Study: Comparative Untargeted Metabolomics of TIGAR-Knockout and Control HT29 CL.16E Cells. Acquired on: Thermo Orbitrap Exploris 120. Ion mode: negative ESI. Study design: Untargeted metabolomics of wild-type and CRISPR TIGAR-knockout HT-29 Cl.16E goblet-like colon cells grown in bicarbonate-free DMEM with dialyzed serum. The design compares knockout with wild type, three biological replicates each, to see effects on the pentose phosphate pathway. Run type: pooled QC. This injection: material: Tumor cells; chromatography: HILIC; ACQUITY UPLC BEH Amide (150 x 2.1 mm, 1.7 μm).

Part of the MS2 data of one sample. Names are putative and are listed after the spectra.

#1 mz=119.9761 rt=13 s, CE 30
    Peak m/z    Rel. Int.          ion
     76.9700          100     CHO2S-
     93.0207           68
     61.9883           27
    119.9764           20  precursor
     94.9805           17
    101.0064           13
     66.0098           12
     73.0296           10
     41.0145            8
     60.9751            8      CHOS-
     77.9697            7
     44.9982            6      CHO2-
    117.0017            6
     79.9574            5
     89.0243            5
     78.9670            4
     92.0254            4
     70.0297            3
     71.0139            3
     41.9986            3
    103.0224            3
#2 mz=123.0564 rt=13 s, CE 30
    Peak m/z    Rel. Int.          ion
    123.0562          100  precursor
     81.0457           86    C4H5N2-
     94.9806           62
     82.0299           35    C4H4NO-
     79.9576           30
     41.9987           18       CNO-
     95.9764           17
     58.0298           16    C2H4NO-
     79.0298           16    C4H3N2-
     64.0193           13     C4H2N-
     61.9888           10
#3 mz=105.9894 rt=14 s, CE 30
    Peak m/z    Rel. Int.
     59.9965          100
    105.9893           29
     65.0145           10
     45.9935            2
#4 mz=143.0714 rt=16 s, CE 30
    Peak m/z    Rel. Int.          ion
     73.0296          100    C3H5O2-
     99.0452           53    C5H7O2-
    143.0718           33  precursor
    126.0563           31
     41.9986           24
    115.9347           23
     57.0346           19     C3H5O-
     99.9260           14
     87.0086           12    C3H3O3-
    125.0619           10
    100.0759            9
     45.9938            9
#5 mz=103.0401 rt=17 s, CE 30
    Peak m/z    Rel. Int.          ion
     59.0138          100    C2H3O2-
     60.0090           51
     61.9885           34
    103.0401           26  precursor
     41.9986           14
     74.9607            8
     73.0291            8    C3H5O2-
#6 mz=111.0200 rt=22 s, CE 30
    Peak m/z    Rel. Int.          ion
    111.0199          100  precursor
     41.9986           56       CNO-
     68.0255           21
     41.0145           17
     68.0142           12    C3H2NO-
     67.0302            8    C3H3N2-
     69.0095            7    C2HN2O-
     84.0090            5   C3H2NO2-
     61.9884            4
     85.0042            4   C2HN2O2-
     84.0202            4
     64.0068            3
     80.9652            3
     66.0348            3
     66.0097            3
     83.0502            2
     58.0297            2
     59.0138            2
     68.0015            2
     82.0296            2
     63.9624            2
     83.0249            2
#7 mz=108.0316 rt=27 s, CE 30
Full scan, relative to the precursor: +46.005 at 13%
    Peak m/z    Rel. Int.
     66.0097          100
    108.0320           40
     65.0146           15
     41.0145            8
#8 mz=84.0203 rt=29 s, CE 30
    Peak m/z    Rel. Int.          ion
     41.0145          100
     41.9986           53       CNO-
     84.0205           46  precursor
     51.9996           17
     80.9224           17
#9 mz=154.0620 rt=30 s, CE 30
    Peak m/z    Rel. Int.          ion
    111.0200          100  C4H3N2O2-
     41.9985          100       CNO-
    112.0516           59   C4H6N3O-
    112.0153           44  C3H2N3O2-
    110.0247           43   C5H4NO2-
     68.0142           38    C3H2NO-
    127.0263           35
    127.0511           34  C5H7N2O2-
    112.0405           31   C5H6NO2-
     97.0281           31  C3H3N3O-•
     83.0251           30   C3H3N2O-
     84.0089           30   C3H2NO2-
     82.0298           27    C4H4NO-
     95.9760           26
     58.0298           25    C2H4NO-
    111.0310           25
     94.9805           24
    109.0407           24   C5H5N2O-
    124.0162           21  C4H2N3O2-
    111.0452           21
    110.0615           21
     83.0362           20
#10 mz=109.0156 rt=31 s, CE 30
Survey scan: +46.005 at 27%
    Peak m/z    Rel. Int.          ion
    109.0154          100  precursor
     66.0098           84
     67.0303           15
     41.9986           13       CNO-
     41.0146           11
     62.9609            8
#11 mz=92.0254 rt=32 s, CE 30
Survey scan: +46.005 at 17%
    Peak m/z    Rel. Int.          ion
     92.0254          100  precursor
     65.0145           63     C3HN2-
     66.0097           47
     74.9908           34
     50.0036           25       C3N-
     65.9982           10
     64.9143            9
#12 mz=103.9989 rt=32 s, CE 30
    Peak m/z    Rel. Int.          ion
     60.0091          100    CH2NO2-
     59.0138           86
     40.0193           17
     41.9984           15       CNO-
     77.0318           10
#13 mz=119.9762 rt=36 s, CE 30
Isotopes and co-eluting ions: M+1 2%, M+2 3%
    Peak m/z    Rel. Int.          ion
    119.9759          100  precursor
     79.9572           31
     76.9699            6     CHO2S-
     89.9654            2     CNO2S-
     94.9804            2
     93.0204            1
     73.0295            1
#14 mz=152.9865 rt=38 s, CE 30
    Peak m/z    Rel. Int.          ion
     80.9651          100      HO3S-
    152.9863           14  precursor
     79.9572            9
     96.9600            8      HO4S-
     45.9934            6
#15 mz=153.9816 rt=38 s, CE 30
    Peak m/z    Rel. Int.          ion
     80.9651          100      HO3S-
    153.9814           17  precursor
     45.9934            6
     79.9573            6
#16 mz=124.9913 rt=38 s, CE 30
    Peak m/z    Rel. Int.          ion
    124.9914          100  precursor
     96.9600           81      HO4S-
     61.9880           20
     95.9523           14
     41.9985            9
     40.0195            6
     61.9848            5
     83.0132            4
     82.0296            4
#17 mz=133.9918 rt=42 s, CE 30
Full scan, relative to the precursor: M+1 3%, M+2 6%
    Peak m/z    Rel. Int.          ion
     80.9651          100      HO3S-
    133.9917           42  precursor
     66.0097            4
#18 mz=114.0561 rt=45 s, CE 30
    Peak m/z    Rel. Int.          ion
     71.0138          100    C3H3O2-
     68.9958            3
#19 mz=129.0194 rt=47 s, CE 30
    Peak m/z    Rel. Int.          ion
     85.0295          100    C4H5O2-
     85.0660           19
    129.0201           18  precursor
    101.0607            7
     99.9941            6
     58.9941            5
     50.9801            4
#20 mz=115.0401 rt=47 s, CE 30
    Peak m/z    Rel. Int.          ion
     71.0139          100    C3H3O2-
    115.0401            7  precursor
     72.0172            2
#21 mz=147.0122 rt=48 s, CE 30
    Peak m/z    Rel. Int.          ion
     99.0088          100    C4H3O3-
     46.9961           56      CH3S-
     66.0097           41
     61.9884           38
     92.0128           27
    119.0237           21
    145.0275           10
    118.0161            7
     78.9594            7
     76.9616            7
    120.0311            5
     41.9987            4
     68.9957            4
#22 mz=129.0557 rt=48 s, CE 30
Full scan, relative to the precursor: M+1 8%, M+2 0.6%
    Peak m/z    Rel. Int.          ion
    129.0557          100  precursor
     85.0295           46    C4H5O2-
     85.0659            3     C5H9O-
     58.9938            2
     86.0244            1
    101.0608            1
     87.0566            1
     86.0323            1
     41.9986            1
#23 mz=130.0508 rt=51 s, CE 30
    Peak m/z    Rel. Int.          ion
     85.0294          100    C4H5O2-
     86.0326            7
     68.9980            6     C3HO2-
     85.0659            4
     58.0296            4
     88.0404            3
     86.0249            3
     58.9939            3
    126.1358            2
     83.0504            2
#24 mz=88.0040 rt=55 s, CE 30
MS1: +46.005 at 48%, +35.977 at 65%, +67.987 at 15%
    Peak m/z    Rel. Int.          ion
     88.0040          100  precursor
     41.9987           26       CNO-
     44.0141           16     CH2NO-
     43.0189           12
     73.9711           10
     45.9306            9
     51.9697            9
#25 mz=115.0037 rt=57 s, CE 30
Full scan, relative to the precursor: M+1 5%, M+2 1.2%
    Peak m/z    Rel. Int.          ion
     71.0138          100    C3H3O2-
    115.0037           18  precursor

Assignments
1 (119.9761): Composition C2H2NO3S-; not identified further.
2 (123.0564): Composition C6H7N2O-; not identified further.
3 (105.9894): No annotation.
4 (143.0714): Composition C7H11O3-; not identified further.
5 (103.0401): Composition C4H7O3-; not identified further.
6 (111.0200): Composition C4H3N2O2-; not identified further.
7 (108.0316): C3H2N5-; most likely C3H3N5 as [M-H]-. No structure assigned.
8 (84.0203): Composition C2H2N3O-; not identified further.
9 (154.0620): Composition C6H8N3O2-; not identified further.
10 (109.0156): C3HN4O-; most likely C3H2N4O as [M-H]-. No structure assigned.
11 (92.0254): C4H2N3-; most likely C4H3N3 as [M-H]-. No structure assigned.
12 (103.9989): C2H2NO4-; most likely C2H3NO4 as [M-H]-. No structure assigned. Class: Carboxylic acids and derivatives.
Possible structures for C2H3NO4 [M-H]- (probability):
- Nitroacetic acid, O=C(O)C[N+](=O)[O-]: 15%
- carboxycarbamic acid, O=C(O)NC(=O)O: 3%
- something else: 82%
13 (119.9762): C2H2NO3S-; most likely C2H3NO3S as [M-H]-. No structure assigned.
Possible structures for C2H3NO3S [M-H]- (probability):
- cyanomethanesulfonic acid, N#CCS(=O)(=O)O: 27%
- 1H-azirine-2-sulfonic acid, O=S(=O)(O)C1=CN1: 3%
- something else: 70%
14 (152.9865): C3H5O5S-; most likely C3H6O5S as [M-H]-. No structure assigned. Class: Organic sulfonic acids and derivatives.
Possible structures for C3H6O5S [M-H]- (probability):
- 3-Sulfopropanoic acid, O=C(O)CCS(=O)(=O)O: 34%
- 3-hydroxy-2-oxopropane-1-sulfonic acid, O=C(CO)CS(=O)(=O)O: 5%
- something else: 61%
15 (153.9816): C2H4NO5S-; most likely C2H5NO5S as [M-H]-. No structure assigned. Class: Organic sulfonic acids and derivatives.
Possible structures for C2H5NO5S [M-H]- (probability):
- 2-nitroethanesulfonic acid, O=[N+]([O-])CCS(=O)(=O)O: 58%
- something else: 42%
16 (124.9913): Composition C2H5O4S-; not identified further.
17 (133.9918): C3H4NO3S-; most likely C3H5NO3S as [M-H]-. No structure assigned.
Possible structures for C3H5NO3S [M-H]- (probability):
- 2-cyanoethanesulfonic acid, N#CCCS(=O)(=O)O: 20%
- something else: 80%
18 (114.0561): Composition C5H8NO2-; not identified further.
19 (129.0194): C5H5O4-; most likely C5H6O4 as [M-H]-. No structure assigned.
Possible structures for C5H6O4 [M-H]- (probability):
- Itaconic acid, C=C(CC(=O)O)C(=O)O: 29%
- 2-(4-oxooxetan-2-yl)acetic acid, O=C(O)CC1CC(=O)O1: 4%
- O=C1CCC(C(=O)O)O1: 3%
- something else: 64%
20 (115.0401): C5H7O3-; most likely C5H8O3 as [M-H]-. No structure assigned.
Possible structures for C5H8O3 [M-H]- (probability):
- 3-ethenoxypropanoic acid, C=COCCC(=O)O: 6%
- 3-hydroxycyclobutane-1-carboxylic acid, O=C(O)C1CC(O)C1: 5%
- 4-methyloxetane-2-carboxylic acid, CC1CC(C(=O)O)O1: 4%
- 3-hydroxy-2-methylidenebutanoic acid, C=C(C(=O)O)C(C)O: 3%
- something else: 82%
21 (147.0122): Composition C5H7O3S-; not identified further.
22 (129.0557): Composition C6H9O3-; not identified further.
23 (130.0508): Composition C5H8NO3-; not identified further.
24 (88.0040): Composition C2H2NO3-; not identified further.
25 (115.0037): Composition C4H3O4-; not identified further.
